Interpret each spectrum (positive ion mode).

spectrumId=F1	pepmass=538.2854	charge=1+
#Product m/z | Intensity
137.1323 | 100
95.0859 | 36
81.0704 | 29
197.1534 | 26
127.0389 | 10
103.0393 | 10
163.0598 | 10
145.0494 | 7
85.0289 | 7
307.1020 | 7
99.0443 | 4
C24H44NO12+; most likely C24H40O12 as [M+NH4]+. No structure assigned. CE 27.5.
Assigned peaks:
  307.1020: C12H19O9+
  197.1534: C12H21O2+
  163.0598: C6H11O5+
  145.0494: C6H9O4+
  137.1323: C10H17+
  127.0389: C6H7O3+
  103.0393: C4H7O3+
  95.0859: C7H11+
  85.0289: C4H5O2+
  81.0704: C6H9+

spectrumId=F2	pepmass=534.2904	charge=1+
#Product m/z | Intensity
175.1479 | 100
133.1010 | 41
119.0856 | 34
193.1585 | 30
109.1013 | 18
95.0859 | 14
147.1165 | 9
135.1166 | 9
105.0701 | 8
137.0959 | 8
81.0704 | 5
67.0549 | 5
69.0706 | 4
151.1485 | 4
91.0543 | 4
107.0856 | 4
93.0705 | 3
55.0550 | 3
C25H44NO11+; most likely C25H40O11 as [M+NH4]+. No structure assigned. CE 27.5.
Assigned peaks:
  193.1585: C13H21O+
  175.1479: C13H19+
  147.1165: C11H15+
  137.0959: C9H13O+
  135.1166: C10H15+
  133.1010: C10H13+
  119.0856: C9H11+
  109.1013: C8H13+
  105.0701: C8H9+
  95.0859: C7H11+
  81.0704: C6H9+
  67.0549: C5H7+

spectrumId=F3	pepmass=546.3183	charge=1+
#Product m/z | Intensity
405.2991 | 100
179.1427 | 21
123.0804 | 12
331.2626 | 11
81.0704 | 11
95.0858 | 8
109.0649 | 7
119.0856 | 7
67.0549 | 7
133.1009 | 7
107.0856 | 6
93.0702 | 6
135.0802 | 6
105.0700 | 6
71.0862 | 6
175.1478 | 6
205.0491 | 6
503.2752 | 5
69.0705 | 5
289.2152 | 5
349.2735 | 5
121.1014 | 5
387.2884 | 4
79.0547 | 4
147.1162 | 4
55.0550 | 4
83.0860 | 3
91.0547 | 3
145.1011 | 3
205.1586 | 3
Composition C27H49NO8P+; not identified further. Class: Glycerophospholipids. CE 27.5.
Assigned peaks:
  405.2991: C25H41O4+ loss of C2H8NO4P
  387.2884: C25H39O3+ loss of C2H10NO5P
  349.2735: C22H37O3+ loss of C5H12NO5P
  331.2626: C22H35O2+
  205.0491: C11H9O4+
  179.1427: C12H19O+
  175.1478: C13H19+
  135.0802: C9H11O+
  133.1009: C10H13+
  123.0804: C8H11O+
  121.1014: C9H13+
  119.0856: C9H11+
  109.0649: C7H9O+
  107.0856: C8H11+
  105.0700: C8H9+
  95.0858: C7H11+
  93.0702: C7H9+
  81.0704: C6H9+
  71.0862: C5H11+
  69.0705: C5H9+
  67.0549: C5H7+

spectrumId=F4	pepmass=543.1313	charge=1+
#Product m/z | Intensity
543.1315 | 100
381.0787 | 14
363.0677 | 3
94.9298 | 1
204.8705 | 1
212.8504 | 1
Composition C21H28NaO15+; not identified further. CE 27.5.
Assigned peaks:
  543.1315: C21H28NaO15+ precursor
  381.0787: C15H18NaO10+ loss of C6H10O5
  363.0677: C15H16NaO9+ loss of C6H12O6

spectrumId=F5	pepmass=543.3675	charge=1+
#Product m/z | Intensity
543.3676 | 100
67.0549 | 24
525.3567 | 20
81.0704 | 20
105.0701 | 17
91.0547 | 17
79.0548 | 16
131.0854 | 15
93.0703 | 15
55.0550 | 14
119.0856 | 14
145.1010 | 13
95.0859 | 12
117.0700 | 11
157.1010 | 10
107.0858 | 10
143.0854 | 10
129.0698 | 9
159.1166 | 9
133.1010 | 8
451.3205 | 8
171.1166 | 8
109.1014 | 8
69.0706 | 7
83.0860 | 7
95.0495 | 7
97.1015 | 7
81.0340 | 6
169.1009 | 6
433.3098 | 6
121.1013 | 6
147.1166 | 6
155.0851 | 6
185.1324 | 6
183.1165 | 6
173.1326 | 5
Composition C33H51O6+; not identified further. CE 27.5.
Assigned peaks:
  543.3676: C33H51O6+ precursor
  525.3567: C33H49O5+ loss of H2O
  451.3205: C30H43O3+ loss of C3H8O3
  433.3098: C30H41O2+ loss of C3H10O4
  185.1324: C14H17+
  183.1165: C14H15+
  173.1326: C13H17+
  171.1166: C13H15+
  169.1009: C13H13+
  159.1166: C12H15+
  157.1010: C12H13+
  155.0851: C12H11+
  147.1166: C11H15+
  145.1010: C11H13+
  143.0854: C11H11+
  133.1010: C10H13+
  131.0854: C10H11+
  129.0698: C10H9+
  121.1013: C9H13+
  119.0856: C9H11+
  117.0700: C9H9+
  109.1014: C8H13+
  107.0858: C8H11+
  105.0701: C8H9+
  97.1015: C7H13+
  95.0859: C7H11+
  95.0495: C6H7O+
  93.0703: C7H9+
  91.0547: C7H7+
  83.0860: C6H11+
  81.0704: C6H9+
  81.0340: C5H5O+
  79.0548: C6H7+
  69.0706: C5H9+
  67.0549: C5H7+
  55.0550: C4H7+

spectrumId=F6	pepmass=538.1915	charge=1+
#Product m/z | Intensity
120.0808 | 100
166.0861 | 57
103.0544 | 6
Tentative composition C25H32NO12+. CE 27.5.
Assigned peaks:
  166.0861: C9H12NO2+
  120.0808: C8H10N+
  103.0544: C8H7+

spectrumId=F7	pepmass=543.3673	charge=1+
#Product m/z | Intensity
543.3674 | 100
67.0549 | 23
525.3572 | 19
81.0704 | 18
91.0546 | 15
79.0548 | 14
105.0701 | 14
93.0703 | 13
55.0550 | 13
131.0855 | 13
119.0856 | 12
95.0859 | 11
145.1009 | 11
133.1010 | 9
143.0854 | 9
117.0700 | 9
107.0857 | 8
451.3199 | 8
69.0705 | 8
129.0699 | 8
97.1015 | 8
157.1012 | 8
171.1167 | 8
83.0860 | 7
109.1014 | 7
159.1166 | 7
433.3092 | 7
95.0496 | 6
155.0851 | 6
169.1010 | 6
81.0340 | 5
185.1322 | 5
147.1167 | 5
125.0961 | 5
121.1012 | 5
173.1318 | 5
Composition C33H51O6+; not identified further. CE 27.5.
Assigned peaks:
  543.3674: C33H51O6+ precursor
  525.3572: C33H49O5+ loss of H2O
  451.3199: C30H43O3+ loss of C3H8O3
  433.3092: C30H41O2+ loss of C3H10O4
  185.1322: C14H17+
  173.1318: C13H17+
  171.1167: C13H15+
  169.1010: C13H13+
  159.1166: C12H15+
  157.1012: C12H13+
  155.0851: C12H11+
  147.1167: C11H15+
  145.1009: C11H13+
  143.0854: C11H11+
  133.1010: C10H13+
  131.0855: C10H11+
  129.0699: C10H9+
  125.0961: C8H13O+
  121.1012: C9H13+
  119.0856: C9H11+
  117.0700: C9H9+
  109.1014: C8H13+
  107.0857: C8H11+
  105.0701: C8H9+
  97.1015: C7H13+
  95.0859: C7H11+
  95.0496: C6H7O+
  93.0703: C7H9+
  91.0546: C7H7+
  83.0860: C6H11+
  81.0704: C6H9+
  81.0340: C5H5O+
  79.0548: C6H7+
  69.0705: C5H9+
  67.0549: C5H7+
  55.0550: C4H7+

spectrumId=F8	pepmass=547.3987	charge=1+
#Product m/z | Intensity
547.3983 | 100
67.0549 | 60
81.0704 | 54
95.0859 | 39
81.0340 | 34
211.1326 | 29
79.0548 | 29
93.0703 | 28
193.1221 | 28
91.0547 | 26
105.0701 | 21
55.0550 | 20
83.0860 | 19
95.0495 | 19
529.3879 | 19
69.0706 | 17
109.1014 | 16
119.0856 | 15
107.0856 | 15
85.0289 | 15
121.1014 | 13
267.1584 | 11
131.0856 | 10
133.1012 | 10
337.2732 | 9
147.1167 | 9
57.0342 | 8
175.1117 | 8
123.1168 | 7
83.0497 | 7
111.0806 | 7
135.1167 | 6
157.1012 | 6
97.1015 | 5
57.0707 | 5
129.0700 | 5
Tentative composition C33H55O6+. CE 27.5.
Assigned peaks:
  547.3983: C33H55O6+ precursor
  529.3879: C33H53O5+ loss of H2O
  337.2732: C21H37O3+
  267.1584: C15H23O4+
  211.1326: C12H19O3+
  193.1221: C12H17O2+
  175.1117: C12H15O+
  157.1012: C12H13+
  147.1167: C11H15+
  135.1167: C10H15+
  133.1012: C10H13+
  131.0856: C10H11+
  129.0700: C10H9+
  123.1168: C9H15+
  121.1014: C9H13+
  119.0856: C9H11+
  111.0806: C7H11O+
  109.1014: C8H13+
  107.0856: C8H11+
  105.0701: C8H9+
  97.1015: C7H13+
  95.0859: C7H11+
  95.0495: C6H7O+
  93.0703: C7H9+
  91.0547: C7H7+
  85.0289: C4H5O2+
  83.0860: C6H11+
  83.0497: C5H7O+
  81.0704: C6H9+
  81.0340: C5H5O+
  79.0548: C6H7+
  69.0706: C5H9+
  67.0549: C5H7+
  57.0707: C4H9+
  57.0342: C3H5O+
  55.0550: C4H7+

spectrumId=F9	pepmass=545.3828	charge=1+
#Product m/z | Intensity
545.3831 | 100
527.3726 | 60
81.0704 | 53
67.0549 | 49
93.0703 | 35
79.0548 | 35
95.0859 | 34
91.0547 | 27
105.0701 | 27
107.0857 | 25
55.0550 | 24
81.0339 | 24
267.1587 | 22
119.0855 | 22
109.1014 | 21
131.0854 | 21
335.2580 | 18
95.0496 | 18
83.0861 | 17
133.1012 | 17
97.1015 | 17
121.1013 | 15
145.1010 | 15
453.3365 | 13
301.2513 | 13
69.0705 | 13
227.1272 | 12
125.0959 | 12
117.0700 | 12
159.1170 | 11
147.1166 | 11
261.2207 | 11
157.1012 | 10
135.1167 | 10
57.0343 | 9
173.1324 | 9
Composition C33H53O6+; not identified further. CE 27.5.
Assigned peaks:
  545.3831: C33H53O6+ precursor
  527.3726: C33H51O5+ loss of H2O
  453.3365: C30H45O3+ loss of C3H8O3
  335.2580: C21H35O3+
  267.1587: C15H23O4+
  261.2207: C18H29O+
  227.1272: C12H19O4+
  173.1324: C13H17+
  159.1170: C12H15+
  157.1012: C12H13+
  147.1166: C11H15+
  145.1010: C11H13+
  135.1167: C10H15+
  133.1012: C10H13+
  131.0854: C10H11+
  125.0959: C8H13O+
  121.1013: C9H13+
  119.0855: C9H11+
  117.0700: C9H9+
  109.1014: C8H13+
  107.0857: C8H11+
  105.0701: C8H9+
  97.1015: C7H13+
  95.0859: C7H11+
  95.0496: C6H7O+
  93.0703: C7H9+
  91.0547: C7H7+
  83.0861: C6H11+
  81.0704: C6H9+
  81.0339: C5H5O+
  79.0548: C6H7+
  69.0705: C5H9+
  67.0549: C5H7+
  57.0343: C3H5O+
  55.0550: C4H7+

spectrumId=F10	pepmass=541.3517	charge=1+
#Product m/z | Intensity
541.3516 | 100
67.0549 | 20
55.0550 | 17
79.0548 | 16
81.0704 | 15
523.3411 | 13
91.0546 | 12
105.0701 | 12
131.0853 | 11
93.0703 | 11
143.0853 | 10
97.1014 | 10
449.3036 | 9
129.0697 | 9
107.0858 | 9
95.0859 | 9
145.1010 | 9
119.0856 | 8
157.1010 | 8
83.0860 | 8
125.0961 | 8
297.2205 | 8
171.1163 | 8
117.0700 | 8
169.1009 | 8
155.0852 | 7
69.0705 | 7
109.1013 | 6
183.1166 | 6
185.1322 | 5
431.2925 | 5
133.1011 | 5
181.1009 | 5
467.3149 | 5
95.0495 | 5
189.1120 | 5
Composition C33H49O6+; not identified further. CE 27.5.
Assigned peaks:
  541.3516: C33H49O6+ precursor
  523.3411: C33H47O5+ loss of H2O
  467.3149: C30H43O4+ loss of C3H6O2
  297.2205: C21H29O+
  189.1120: C9H17O4+
  185.1322: C14H17+
  183.1166: C14H15+
  181.1009: C14H13+
  171.1163: C13H15+
  169.1009: C13H13+
  157.1010: C12H13+
  155.0852: C12H11+
  145.1010: C11H13+
  143.0853: C11H11+
  133.1011: C10H13+
  131.0853: C10H11+
  129.0697: C10H9+
  125.0961: C8H13O+
  119.0856: C9H11+
  117.0700: C9H9+
  109.1013: C8H13+
  107.0858: C8H11+
  105.0701: C8H9+
  97.1014: C7H13+
  95.0859: C7H11+
  95.0495: C6H7O+
  93.0703: C7H9+
  91.0546: C7H7+
  83.0860: C6H11+
  81.0704: C6H9+
  79.0548: C6H7+
  69.0705: C5H9+
  67.0549: C5H7+
  55.0550: C4H7+

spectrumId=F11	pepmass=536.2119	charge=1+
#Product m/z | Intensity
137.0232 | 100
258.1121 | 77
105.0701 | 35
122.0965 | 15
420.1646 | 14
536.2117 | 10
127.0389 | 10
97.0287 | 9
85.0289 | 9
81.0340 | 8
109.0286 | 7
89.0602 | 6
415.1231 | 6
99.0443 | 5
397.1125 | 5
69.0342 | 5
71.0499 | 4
Composition C26H34NO11+; not identified further. CE 27.5.
Assigned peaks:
  536.2117: C26H34NO11+ precursor
  420.1646: C21H26NO8+ loss of C5H8O3
  415.1231: C18H23O11+ loss of C8H11N
  397.1125: C18H21O10+ loss of C8H13NO
  258.1121: C15H16NO3+
  137.0232: C7H5O3+
  127.0389: C6H7O3+
  122.0965: C8H12N+
  109.0286: C6H5O2+
  105.0701: C8H9+
  99.0443: C5H7O2+
  97.0287: C5H5O2+
  89.0602: C4H9O2+
  85.0289: C4H5O2+
  81.0340: C5H5O+
  71.0499: C4H7O+
  69.0342: C4H5O+

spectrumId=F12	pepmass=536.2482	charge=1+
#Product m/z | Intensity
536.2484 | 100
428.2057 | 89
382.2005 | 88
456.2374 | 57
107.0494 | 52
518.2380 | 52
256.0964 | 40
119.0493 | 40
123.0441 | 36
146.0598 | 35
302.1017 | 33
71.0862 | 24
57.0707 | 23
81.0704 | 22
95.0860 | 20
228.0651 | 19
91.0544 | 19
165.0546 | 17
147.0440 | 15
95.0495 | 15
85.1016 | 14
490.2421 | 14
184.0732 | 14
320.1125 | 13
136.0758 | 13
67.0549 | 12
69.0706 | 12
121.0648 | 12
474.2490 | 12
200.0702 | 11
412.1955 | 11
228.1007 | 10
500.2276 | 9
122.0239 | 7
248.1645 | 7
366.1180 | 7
Tentative composition C27H38NO10+. CE 27.5.
Assigned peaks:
  536.2484: C27H38NO10+ precursor
  518.2380: C27H36NO9+ loss of H2O
  500.2276: C27H34NO8+ loss of 2 H2O
  490.2421: C26H36NO8+ loss of CH2O2
  474.2490: C26H36NO7+ loss of CH2O3
  456.2374: C26H34NO6+ loss of CH4O4
  428.2057: C24H30NO6+ loss of C3H8O4
  412.1955: C20H30NO8+ loss of C7H8O2
  382.2005: C23H28NO4+ loss of C4H10O6
  366.1180: C17H20NO8+ loss of C10H18O2
  320.1125: C16H18NO6+
  302.1017: C16H16NO5+
  256.0964: C15H14NO3+
  248.1645: C15H22NO2+
  228.0651: C13H10NO3+
  200.0702: C12H10NO2+
  184.0732: C9H12O4+•
  165.0546: C9H9O3+
  147.0440: C9H7O2+
  146.0598: C9H8NO+
  136.0758: C8H10NO+
  123.0441: C7H7O2+
  122.0239: C6H4NO2+
  121.0648: C8H9O+
  119.0493: C8H7O+
  107.0494: C7H7O+
  95.0860: C7H11+
  95.0495: C6H7O+
  91.0544: C7H7+
  85.1016: C6H13+
  81.0704: C6H9+
  71.0862: C5H11+
  69.0706: C5H9+
  67.0549: C5H7+
  57.0707: C4H9+

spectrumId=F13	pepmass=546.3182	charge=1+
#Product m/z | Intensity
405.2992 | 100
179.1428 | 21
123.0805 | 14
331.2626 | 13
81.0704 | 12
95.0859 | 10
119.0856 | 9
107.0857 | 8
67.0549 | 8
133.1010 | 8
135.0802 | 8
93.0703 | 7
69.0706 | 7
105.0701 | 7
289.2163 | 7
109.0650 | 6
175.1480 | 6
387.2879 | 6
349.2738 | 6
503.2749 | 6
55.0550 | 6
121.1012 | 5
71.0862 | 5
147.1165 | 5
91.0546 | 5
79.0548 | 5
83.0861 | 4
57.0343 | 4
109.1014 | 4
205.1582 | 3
Composition C27H49NO8P+; not identified further. CE 27.5.
Assigned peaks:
  405.2992: C25H41O4+ loss of C2H8NO4P
  349.2738: C22H37O3+ loss of C5H12NO5P
  331.2626: C22H35O2+
  289.2163: C19H29O2+
  179.1428: C12H19O+
  175.1480: C13H19+
  147.1165: C11H15+
  135.0802: C9H11O+
  133.1010: C10H13+
  123.0805: C8H11O+
  121.1012: C9H13+
  119.0856: C9H11+
  109.0650: C7H9O+
  107.0857: C8H11+
  105.0701: C8H9+
  95.0859: C7H11+
  93.0703: C7H9+
  91.0546: C7H7+
  83.0861: C6H11+
  81.0704: C6H9+
  79.0548: C6H7+
  71.0862: C5H11+
  69.0706: C5H9+
  67.0549: C5H7+
  55.0550: C4H7+

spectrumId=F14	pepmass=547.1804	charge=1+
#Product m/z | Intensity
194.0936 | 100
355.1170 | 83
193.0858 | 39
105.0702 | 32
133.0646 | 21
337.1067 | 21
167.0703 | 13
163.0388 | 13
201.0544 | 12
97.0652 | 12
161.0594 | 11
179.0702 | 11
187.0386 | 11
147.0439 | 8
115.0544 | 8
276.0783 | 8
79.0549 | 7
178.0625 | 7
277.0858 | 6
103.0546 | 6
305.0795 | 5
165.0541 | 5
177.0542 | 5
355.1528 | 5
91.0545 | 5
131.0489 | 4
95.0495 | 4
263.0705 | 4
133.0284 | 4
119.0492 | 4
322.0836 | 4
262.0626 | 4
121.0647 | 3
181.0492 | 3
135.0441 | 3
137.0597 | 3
C27H31O12+; most likely C27H30O12 as [M+H]+. No structure assigned. CE 27.5.
Assigned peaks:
  355.1170: C20H19O6+ loss of C7H12O6
  337.1067: C20H17O5+
  277.0858: C18H13O3+
  263.0705: C17H11O3+
  201.0544: C12H9O3+
  194.0936: C11H14O3+•
  193.0858: C11H13O3+
  187.0386: C11H7O3+
  179.0702: C10H11O3+
  177.0542: C10H9O3+
  167.0703: C9H11O3+
  165.0541: C9H9O3+
  163.0388: C9H7O3+
  161.0594: C10H9O2+
  147.0439: C9H7O2+
  133.0646: C9H9O+
  133.0284: C8H5O2+
  131.0489: C9H7O+
  115.0544: C9H7+
  105.0702: C8H9+
  103.0546: C8H7+
  97.0652: C6H9O+
  95.0495: C6H7O+
  91.0545: C7H7+
  79.0549: C6H7+

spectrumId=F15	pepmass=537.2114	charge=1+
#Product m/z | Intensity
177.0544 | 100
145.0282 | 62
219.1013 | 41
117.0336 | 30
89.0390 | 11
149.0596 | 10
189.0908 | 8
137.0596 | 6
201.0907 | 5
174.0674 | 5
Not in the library, but it fragments like 4-(acetyloxy)-2,3-bis[(4-hydroxy-3-methoxyphenyl)methyl]butyl (2E)-3-(4-hydroxy-3-methoxyphenyl)prop-2-enoate (COc1cc(C=CC(=O)OCC(Cc2ccc(O)c(OC)c2)C(COC(C)=O)Cc2ccc(O)c(OC)c2)ccc1O) offset by -44.0262 = -C2H4O. (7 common, 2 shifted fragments) Likely C30H32O9, observed as [M+H]+. The link is tentative. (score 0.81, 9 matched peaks). CE 27.5.
Assigned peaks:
  189.0908: C12H13O2+
  177.0544: C10H9O3+
  149.0596: C9H9O2+
  145.0282: C9H5O2+
  137.0596: C8H9O2+
  117.0336: C8H5O+
  89.0390: C7H5+

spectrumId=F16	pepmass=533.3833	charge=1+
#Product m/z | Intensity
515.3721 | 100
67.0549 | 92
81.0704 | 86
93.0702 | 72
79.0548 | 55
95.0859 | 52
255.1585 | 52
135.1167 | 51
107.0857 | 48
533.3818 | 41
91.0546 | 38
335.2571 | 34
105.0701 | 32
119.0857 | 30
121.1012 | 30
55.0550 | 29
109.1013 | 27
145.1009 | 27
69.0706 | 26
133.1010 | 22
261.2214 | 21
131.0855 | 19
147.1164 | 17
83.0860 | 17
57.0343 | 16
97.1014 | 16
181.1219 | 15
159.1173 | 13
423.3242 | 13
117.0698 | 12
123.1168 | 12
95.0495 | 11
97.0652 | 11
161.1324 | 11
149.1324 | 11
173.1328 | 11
Composition C32H53O6+; not identified further. CE 27.5.
Assigned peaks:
  533.3818: C32H53O6+ precursor
  515.3721: C32H51O5+ loss of H2O
  335.2571: C21H35O3+ loss of C11H18O3
  261.2214: C18H29O+
  255.1585: C14H23O4+
  181.1219: C11H17O2+
  173.1328: C13H17+
  161.1324: C12H17+
  159.1173: C12H15+
  149.1324: C11H17+
  147.1164: C11H15+
  145.1009: C11H13+
  135.1167: C10H15+
  133.1010: C10H13+
  131.0855: C10H11+
  123.1168: C9H15+
  121.1012: C9H13+
  119.0857: C9H11+
  117.0698: C9H9+
  109.1013: C8H13+
  107.0857: C8H11+
  105.0701: C8H9+
  97.1014: C7H13+
  97.0652: C6H9O+
  95.0859: C7H11+
  95.0495: C6H7O+
  93.0702: C7H9+
  91.0546: C7H7+
  83.0860: C6H11+
  81.0704: C6H9+
  79.0548: C6H7+
  69.0706: C5H9+
  67.0549: C5H7+
  57.0343: C3H5O+
  55.0550: C4H7+

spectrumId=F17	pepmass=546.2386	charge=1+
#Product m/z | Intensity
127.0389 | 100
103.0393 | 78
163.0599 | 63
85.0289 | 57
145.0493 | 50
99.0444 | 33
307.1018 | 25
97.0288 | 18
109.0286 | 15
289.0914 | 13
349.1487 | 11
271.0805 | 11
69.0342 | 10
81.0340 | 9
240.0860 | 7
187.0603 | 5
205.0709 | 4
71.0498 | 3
C21H40NO15+; most likely C21H36O15 as [M+NH4]+. No structure assigned. CE 27.5.
Assigned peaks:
  349.1487: C15H25O9+ loss of C6H15NO6
  307.1018: C12H19O9+
  289.0914: C12H17O8+
  271.0805: C12H15O7+
  240.0860: C11H14NO5+
  187.0603: C8H11O5+
  163.0599: C6H11O5+
  145.0493: C6H9O4+
  127.0389: C6H7O3+
  109.0286: C6H5O2+
  103.0393: C4H7O3+
  99.0444: C5H7O2+
  97.0288: C5H5O2+
  85.0289: C4H5O2+
  81.0340: C5H5O+
  69.0342: C4H5O+

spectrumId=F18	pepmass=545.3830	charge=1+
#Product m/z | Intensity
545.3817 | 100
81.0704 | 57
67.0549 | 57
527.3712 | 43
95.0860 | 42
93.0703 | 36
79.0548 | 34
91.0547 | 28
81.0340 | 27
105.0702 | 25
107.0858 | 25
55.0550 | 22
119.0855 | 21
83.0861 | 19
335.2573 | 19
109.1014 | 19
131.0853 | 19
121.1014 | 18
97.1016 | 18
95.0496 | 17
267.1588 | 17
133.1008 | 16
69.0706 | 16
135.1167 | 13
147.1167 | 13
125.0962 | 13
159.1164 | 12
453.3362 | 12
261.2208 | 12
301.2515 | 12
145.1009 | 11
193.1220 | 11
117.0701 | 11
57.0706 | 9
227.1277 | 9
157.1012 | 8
Composition C33H53O6+; not identified further. CE 27.5.
Assigned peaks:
  545.3817: C33H53O6+ precursor
  453.3362: C30H45O3+ loss of C3H8O3
  335.2573: C21H35O3+
  267.1588: C15H23O4+
  261.2208: C18H29O+
  227.1277: C12H19O4+
  193.1220: C12H17O2+
  159.1164: C12H15+
  157.1012: C12H13+
  147.1167: C11H15+
  145.1009: C11H13+
  135.1167: C10H15+
  133.1008: C10H13+
  131.0853: C10H11+
  125.0962: C8H13O+
  121.1014: C9H13+
  119.0855: C9H11+
  117.0701: C9H9+
  109.1014: C8H13+
  107.0858: C8H11+
  105.0702: C8H9+
  97.1016: C7H13+
  95.0860: C7H11+
  95.0496: C6H7O+
  93.0703: C7H9+
  91.0547: C7H7+
  83.0861: C6H11+
  81.0704: C6H9+
  81.0340: C5H5O+
  79.0548: C6H7+
  69.0706: C5H9+
  67.0549: C5H7+
  57.0706: C4H9+
  55.0550: C4H7+

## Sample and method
Organism listed for the study: Houttuynia cordata
MS platform: Q Exactive
Study: Reference metabolome of Houttuynia cordata, several tissues, redundant spectra removed
